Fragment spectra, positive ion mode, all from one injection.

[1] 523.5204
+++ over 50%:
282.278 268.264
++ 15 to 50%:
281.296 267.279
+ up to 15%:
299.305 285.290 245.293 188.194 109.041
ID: Fragment formulas: 299.305 C18H39N2O+, 285.290 C17H37N2O+, 281.296 C18H37N2+, 268.264 C17H34NO+, 267.279 C17H35N2+. Ion C33H67N2O2+, likely [M+H]+ of C33H66N2O2; structure open. Likely class: Fatty Acyls. Elutes at 11.1 min.
Structure candidates for C33H66N2O2 [M+H]+, most likely first: N-[(hexadecanoylamino)methyl]hexadecanamide, CCCCCCCCCCCCCCCC(=O)NCNC(=O)CCCCCCCCCCCCCCC: 11%; CCCCCCCCCCCCCCCC(=O)NCCNC(=O)CCCCCCCCCCCCCC (in silico): 7%; N-[3-(pentadecanoylamino)propyl]pentadecanamide, CCCCCCCCCCCCCCC(=O)NCCCNC(=O)CCCCCCCCCCCCCC: 4%; other: 78%

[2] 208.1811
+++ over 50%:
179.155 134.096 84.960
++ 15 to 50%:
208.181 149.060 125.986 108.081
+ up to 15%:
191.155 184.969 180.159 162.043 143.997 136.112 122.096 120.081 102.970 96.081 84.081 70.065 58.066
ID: Main product ions: 179.155 C11H19N2+, 134.096 C9H12N+. The ion is C12H22N3+. Elutes at 0.4 min.

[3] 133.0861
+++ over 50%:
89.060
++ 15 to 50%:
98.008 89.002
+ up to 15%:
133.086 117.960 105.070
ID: The ion is C6H13O3+. Possibly formed in the source. Elutes at 11.7 min.

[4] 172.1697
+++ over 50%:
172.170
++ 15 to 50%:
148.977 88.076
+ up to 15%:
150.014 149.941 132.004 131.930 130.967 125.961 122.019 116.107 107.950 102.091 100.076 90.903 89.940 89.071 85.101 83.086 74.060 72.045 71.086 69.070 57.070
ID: Fragments: 102.091 C5H12NO+, 88.076 C4H10NO+. Ion C10H22NO+, likely [M+H]+ of C10H21NO; structure open. Elutes at 5.1 min.
Structure candidates for C10H21NO [M+H]+, most likely first: Decanamide, CCCCCCCCCC(N)=O: 48%; other: 52%

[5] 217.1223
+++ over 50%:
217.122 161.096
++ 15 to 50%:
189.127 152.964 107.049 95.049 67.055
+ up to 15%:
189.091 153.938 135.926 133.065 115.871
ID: Assigned ions: 189.127 C13H17O+, 161.096 C11H13O+, 67.055 C5H7+. The ion is C14H17O2+. Elutes at 5.5 min.

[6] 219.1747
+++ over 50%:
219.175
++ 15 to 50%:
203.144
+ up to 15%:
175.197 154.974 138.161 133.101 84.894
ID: Main product ions: 203.144 C14H19O+, 133.101 C10H13+. The ion is C15H23O+. Elutes at 5.6 min.

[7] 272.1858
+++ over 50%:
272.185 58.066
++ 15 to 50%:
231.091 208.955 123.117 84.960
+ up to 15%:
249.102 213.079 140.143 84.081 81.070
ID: Main product ions: 140.143 C9H18N+, 123.117 C9H15+, 84.081 C5H10N+, 58.066 C3H8N+. Ion C14H26NO4+, likely [M+H]+ of C14H25NO4; structure open. Likely class: Fatty Acyls. Elutes at 2.2 min.
Structure candidates for C14H25NO4 [M+H]+, most likely first: CC1(C)CC(OC(=O)CCCC(=O)O)CC(C)(C)N1: 43%; COC(=O)CCC(=O)OC1CC(C)(C)NC(C)(C)C1: 24%; CC(CC(=O)OC1CC(C)(C)NC(C)(C)C1)C(=O)O: 10%; other: 23%

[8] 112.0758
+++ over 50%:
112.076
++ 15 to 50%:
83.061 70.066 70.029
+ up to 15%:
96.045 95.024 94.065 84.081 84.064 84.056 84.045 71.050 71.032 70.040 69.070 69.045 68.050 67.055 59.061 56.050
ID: Fragments: 84.045 C4H6NO+, 70.066 C4H8N+, 70.029 C3H4NO+, 68.050 C4H6N+. Ion C6H10NO+, likely [M+H]+ of C6H9NO; structure open. Elutes at 11.7 min.
Structure candidates for C6H9NO [M+H]+, most likely first: N-Vinyl-2-pyrrolidone, C=CN1CCCC1=O: 8%; 2-methyl-3,5-dihydro-2H-pyridin-4-one, CC1CC(=O)CC=N1: 5%; Cc1nc(C)c(C)o1: 4%; 4-[(E)-prop-1-enyl]azetidin-2-one, CC=CC1CC(=O)N1: 3%; other: 80%

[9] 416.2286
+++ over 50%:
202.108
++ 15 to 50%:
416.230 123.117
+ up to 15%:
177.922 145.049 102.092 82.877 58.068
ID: Assigned ions: 202.108 C9H16NO4+, 145.049 C6H9O4+, 123.117 C9H15+, 102.092 C5H12NO+. Ion C20H34NO8+, likely [M+H]+ of C20H33NO8; structure open. Elutes at 2.7 min.
Structure candidates for C20H33NO8 [M+H]+, most likely first: COC(=O)CCC(=O)OC1CC(C)(C)N(CCOC(=O)CCC(=O)O)C(C)(C)C1 (in silico): 21%; other: 79%

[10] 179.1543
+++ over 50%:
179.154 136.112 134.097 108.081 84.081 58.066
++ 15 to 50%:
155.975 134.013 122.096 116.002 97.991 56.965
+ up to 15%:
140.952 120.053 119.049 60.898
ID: Assigned ions: 134.097 C9H12N+, 108.081 C7H10N+, 58.066 C3H8N+. Ion C11H19N2+, likely [M+H]+ of C11H18N2; structure open. Elutes at 0.4 min.

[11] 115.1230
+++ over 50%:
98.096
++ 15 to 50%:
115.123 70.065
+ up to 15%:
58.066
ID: Fragments: 98.096 C6H12N+, 70.065 C4H8N+, 58.066 C3H8N+. Ion C6H15N2+, likely [M+H]+ of C6H14N2; structure open. Elutes at 0.3 min.
Structure candidates for C6H14N2 [M+H]+, most likely first: 2,5-dimethylpiperazine, CC1CNC(C)CN1: 43%; 2,6-dimethylpiperazine, CC1CNCC(C)N1: 19%; 2,5-dimethyl-1,3-diazinane, CC1CNC(C)NC1: 4%; other: 34%

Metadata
Acquired on: Q Exactive
Preparation in this study: Sigma standard mixtures with sulfadimethoxine as internal standard; C18 reversed-phase UHPLC on Thermo Q Exactive, LC-MS/MS, 5 µL injection.
This injection: run type: standard; material: Sigma chemical standard mixture; method: C18 reversed-phase UHPLC, Q Exactive, LC-MS/MS
Project: ONR - Primary - Standards
Repository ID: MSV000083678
